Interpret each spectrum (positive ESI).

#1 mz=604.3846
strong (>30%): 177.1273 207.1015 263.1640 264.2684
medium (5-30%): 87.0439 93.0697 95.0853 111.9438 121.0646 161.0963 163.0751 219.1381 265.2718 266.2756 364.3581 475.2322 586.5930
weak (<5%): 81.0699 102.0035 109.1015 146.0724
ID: Composition C34H54NO8+; not identified further. Likely class: Benzene and substituted derivatives. (p = 0.98). Eluted at 989 s.
Peak assignments: 475.2322: C26H35O8+ (C8H19N lost) | 264.2684: C18H34N+ | 263.1640: C16H23O3+ | 219.1381: C14H19O2+ | 207.1015: C12H15O3+ | 177.1273: C12H17O+ | 163.0751: C10H11O2+ | 161.0963: C11H13O+ | 121.0646: C8H9O+ | 109.1015: C8H13+ | 95.0853: C7H11+ | 93.0697: C7H9+ | 87.0439: C4H7O2+ | 81.0699: C6H9+

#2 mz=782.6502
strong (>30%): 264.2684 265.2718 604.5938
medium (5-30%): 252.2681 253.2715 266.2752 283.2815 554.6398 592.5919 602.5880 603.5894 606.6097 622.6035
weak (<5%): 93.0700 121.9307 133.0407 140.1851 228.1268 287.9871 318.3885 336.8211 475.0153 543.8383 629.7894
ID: Fragments are those of a hexosylceramide. Mass fits HexCer 18:1;O2/22:1, C46H87NO8, as [M+H]+. Double-bond positions are not determined. Eluted at 990 s.
Peak assignments: 622.6035: C44H78O+• | 606.6097: C44H78+• | 604.5938: C44H76+• | 602.5880: C40H76NO2+ (C6H12O6 lost) | 592.5919: C43H76+• | 264.2684: C18H34N+ | 252.2681: C17H34N+

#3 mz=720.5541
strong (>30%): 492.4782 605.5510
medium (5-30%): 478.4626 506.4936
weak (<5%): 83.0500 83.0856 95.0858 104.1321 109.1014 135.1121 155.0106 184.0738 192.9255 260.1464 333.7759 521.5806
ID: Composition C39H79NO8P+; not identified further. Likely class: Glycerophospholipids. (p = 1.00). Eluted at 991 s.
Peak assignments: 506.4936: C33H64NO2+ | 492.4782: C32H62NO2+ | 478.4626: C31H60NO2+

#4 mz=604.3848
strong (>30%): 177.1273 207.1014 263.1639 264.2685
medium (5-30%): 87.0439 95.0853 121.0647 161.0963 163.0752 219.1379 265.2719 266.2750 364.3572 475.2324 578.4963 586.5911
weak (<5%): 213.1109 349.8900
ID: Composition C34H54NO8+; not identified further. Likely class: Benzene and substituted derivatives. (p = 0.98). Eluted at 992 s.
Peak assignments: 475.2324: C26H35O8+ (C8H19N lost) | 364.3572: C24H46NO+ | 264.2685: C18H34N+ | 263.1639: C16H23O3+ | 219.1379: C14H19O2+ | 207.1014: C12H15O3+ | 177.1273: C12H17O+ | 163.0752: C10H11O2+ | 161.0963: C11H13O+ | 121.0647: C8H9O+ | 95.0853: C7H11+ | 87.0439: C4H7O2+

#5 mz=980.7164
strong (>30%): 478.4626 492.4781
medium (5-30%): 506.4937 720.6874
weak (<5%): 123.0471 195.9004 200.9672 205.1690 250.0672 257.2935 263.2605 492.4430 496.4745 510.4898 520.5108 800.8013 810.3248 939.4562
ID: No annotation. Eluted at 992 s.

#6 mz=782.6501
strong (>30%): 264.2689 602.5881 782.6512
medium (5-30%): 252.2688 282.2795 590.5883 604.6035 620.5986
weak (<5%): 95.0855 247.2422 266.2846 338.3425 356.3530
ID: Head-group and chain ions give hexosylceramide: HexCer 18:1;O2/22:1, C46H87NO8, [M+H]+. Double-bond positions are not determined. Eluted at 994 s.
Peak assignments: 782.6512: precursor | 620.5986: C40H78NO3+ (C6H10O5 lost) | 604.6035: C40H78NO2+ (C6H10O6 lost) | 282.2795: C18H36NO+ | 264.2689: C18H34N+ | 252.2688: C17H34N+

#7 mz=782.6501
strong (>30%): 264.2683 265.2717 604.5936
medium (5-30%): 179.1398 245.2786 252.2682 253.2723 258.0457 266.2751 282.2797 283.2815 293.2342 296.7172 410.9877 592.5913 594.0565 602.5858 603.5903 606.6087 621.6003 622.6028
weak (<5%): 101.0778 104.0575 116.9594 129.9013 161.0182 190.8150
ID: Fragments are those of a hexosylceramide. Mass fits HexCer 18:1;O2/22:1, C46H87NO8, as [M+H]+. Double-bond positions are not determined. Eluted at 994 s.
Peak assignments: 622.6028: C44H78O+• | 606.6087: C44H78+• | 604.5936: C44H76+• | 602.5858: C40H76NO2+ (C6H12O6 lost) | 282.2797: C18H36NO+ | 264.2683: C18H34N+ | 252.2682: C17H34N+

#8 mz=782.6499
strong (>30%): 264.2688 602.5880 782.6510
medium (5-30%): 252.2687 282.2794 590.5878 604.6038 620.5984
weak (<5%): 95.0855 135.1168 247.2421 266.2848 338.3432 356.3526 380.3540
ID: Level 3: HexCer 18:1;O2/22:1 | C46H87NO8 | [M+H]+. Double-bond positions are not determined. Eluted at 997 s.
Peak assignments: 782.6510: precursor | 620.5984: C40H78NO3+ (C6H10O5 lost) | 602.5880: C40H76NO2+ (C6H12O6 lost) | 590.5878: C39H76NO2+ (C7H12O6 lost) | 356.3526: C22H46NO2+ | 282.2794: C18H36NO+ | 264.2688: C18H34N+ | 252.2687: C17H34N+

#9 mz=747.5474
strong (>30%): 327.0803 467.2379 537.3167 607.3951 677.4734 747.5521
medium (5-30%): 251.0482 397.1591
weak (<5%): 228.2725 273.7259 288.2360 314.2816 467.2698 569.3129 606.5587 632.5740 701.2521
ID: No annotation. Eluted at 998 s.

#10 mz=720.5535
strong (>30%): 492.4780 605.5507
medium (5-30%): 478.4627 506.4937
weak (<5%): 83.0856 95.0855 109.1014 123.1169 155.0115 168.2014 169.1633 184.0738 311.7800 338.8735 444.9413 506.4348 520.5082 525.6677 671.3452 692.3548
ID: Composition C39H79NO8P+; not identified further. Likely class: Glycerophospholipids. (p = 1.00). Eluted at 999 s.
Peak assignments: 506.4937: C33H64NO2+ | 492.4780: C32H62NO2+ | 95.0855: C7H11+

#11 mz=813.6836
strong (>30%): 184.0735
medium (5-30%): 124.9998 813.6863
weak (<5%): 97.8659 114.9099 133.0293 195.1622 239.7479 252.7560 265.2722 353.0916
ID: Lipid: SM 42:2;O2 (C47H93N2O6P, [M+H]+). Sum composition; the individual chains are not resolved. Eluted at 999 s.
Peak assignments: 813.6863: precursor | 184.0735: C5H15NO4P+ | 124.9998: C2H6O4P+

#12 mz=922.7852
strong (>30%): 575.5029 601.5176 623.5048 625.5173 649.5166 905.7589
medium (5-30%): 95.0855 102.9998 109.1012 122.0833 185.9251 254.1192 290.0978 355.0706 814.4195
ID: [M+NH4]+ of TG 56:7, C59H100O6 (rule-based lipid annotation). Sum composition; the individual chains are not resolved. Eluted at 1000 s.
Peak assignments: 905.7589: C59H101O6+ (NH3 lost) | 649.5166: C43H69O4+ | 625.5173: C41H69O4+ | 601.5176: C39H69O4+ | 575.5029: C37H67O4+ | 109.1012: C8H13+ | 95.0855: C7H11+

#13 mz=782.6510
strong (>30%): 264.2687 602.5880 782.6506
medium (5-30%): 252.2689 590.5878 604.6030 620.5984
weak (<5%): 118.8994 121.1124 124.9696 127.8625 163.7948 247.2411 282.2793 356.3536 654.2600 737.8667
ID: Head-group and chain ions give hexosylceramide: HexCer 18:1;O2/22:1, C46H87NO8, [M+H]+. Double-bond positions are not determined. Eluted at 1001 s.
Peak assignments: 782.6506: precursor | 620.5984: C40H78NO3+ (C6H10O5 lost) | 604.6030: C40H78NO2+ (C6H10O6 lost) | 602.5880: C40H76NO2+ (C6H12O6 lost) | 590.5878: C39H76NO2+ (C7H12O6 lost) | 264.2687: C18H34N+ | 252.2689: C17H34N+

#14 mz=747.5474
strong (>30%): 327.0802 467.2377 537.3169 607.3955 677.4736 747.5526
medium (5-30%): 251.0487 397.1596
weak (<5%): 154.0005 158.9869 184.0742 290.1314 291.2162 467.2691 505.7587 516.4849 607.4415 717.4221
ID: Unknown. Eluted at 1001 s.

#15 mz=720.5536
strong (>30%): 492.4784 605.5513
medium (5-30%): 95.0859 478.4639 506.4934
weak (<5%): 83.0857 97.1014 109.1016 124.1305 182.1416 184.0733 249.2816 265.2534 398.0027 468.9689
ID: Composition C39H79NO8P+; not identified further. Likely class: Glycerophospholipids. (p = 1.00). Eluted at 1002 s.
Peak assignments: 506.4934: C33H64NO2+ | 95.0859: C7H11+

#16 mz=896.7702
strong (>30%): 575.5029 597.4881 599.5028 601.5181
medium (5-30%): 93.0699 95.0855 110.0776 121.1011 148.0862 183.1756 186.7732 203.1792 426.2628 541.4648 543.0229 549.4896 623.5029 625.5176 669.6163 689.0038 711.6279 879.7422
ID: triacylglycerol; TG 54:6; C57H98O6; [M+NH4]+. Sum composition; the individual chains are not resolved. Eluted at 1002 s.
Peak assignments: 879.7422: C57H99O6+ (NH3 lost) | 711.6279: C47H83O4+ (C10H19NO2 lost) | 669.6163: C45H81O3+ | 625.5176: C41H69O4+ | 623.5029: C41H67O4+ | 601.5181: C39H69O4+ | 599.5028: C39H67O4+ | 597.4881: C39H65O4+ | 575.5029: C37H67O4+ | 549.4896: C38H63NO+• | 426.2628: C26H36NO4+ | 203.1792: C15H23+ | 121.1011: C9H13+ | 95.0855: C7H11+ | 93.0699: C7H9+

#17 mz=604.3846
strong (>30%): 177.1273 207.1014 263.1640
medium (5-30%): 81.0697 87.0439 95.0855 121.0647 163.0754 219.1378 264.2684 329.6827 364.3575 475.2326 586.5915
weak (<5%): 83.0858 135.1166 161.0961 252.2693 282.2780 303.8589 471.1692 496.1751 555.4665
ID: Composition C34H54NO8+; not identified further. Likely class: Benzene and substituted derivatives. (p = 0.98). Eluted at 1003 s.
Peak assignments: 475.2326: C26H35O8+ (C8H19N lost) | 364.3575: C24H46NO+ | 264.2684: C18H34N+ | 263.1640: C16H23O3+ | 219.1378: C14H19O2+ | 207.1014: C12H15O3+ | 177.1273: C12H17O+ | 163.0754: C10H11O2+ | 161.0961: C11H13O+ | 135.1166: C10H15+ | 121.0647: C8H9O+ | 95.0855: C7H11+ | 87.0439: C4H7O2+ | 83.0858: C6H11+ | 81.0697: C6H9+

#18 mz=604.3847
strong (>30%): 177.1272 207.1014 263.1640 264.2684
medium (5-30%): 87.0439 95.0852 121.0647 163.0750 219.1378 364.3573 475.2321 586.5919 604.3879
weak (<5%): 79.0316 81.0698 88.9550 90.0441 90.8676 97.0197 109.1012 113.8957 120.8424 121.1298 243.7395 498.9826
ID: Composition C34H54NO8+; not identified further. Likely class: Benzene and substituted derivatives. (p = 0.98). Eluted at 1006 s.
Peak assignments: 604.3879: precursor | 475.2321: C26H35O8+ (C8H19N lost) | 364.3573: C24H46NO+ | 264.2684: C18H34N+ | 263.1640: C16H23O3+ | 219.1378: C14H19O2+ | 207.1014: C12H15O3+ | 177.1272: C12H17O+ | 163.0750: C10H11O2+ | 121.0647: C8H9O+ | 109.1012: C8H13+ | 95.0852: C7H11+ | 87.0439: C4H7O2+ | 81.0698: C6H9+

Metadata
MS platform: Orbitrap Fusion Lumos
Run type: blank
Method: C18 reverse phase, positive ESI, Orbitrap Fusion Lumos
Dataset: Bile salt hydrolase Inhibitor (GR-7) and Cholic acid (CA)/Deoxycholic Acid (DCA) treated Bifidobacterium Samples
Tags: Bifidobacterium, Bile Acids, GR-7
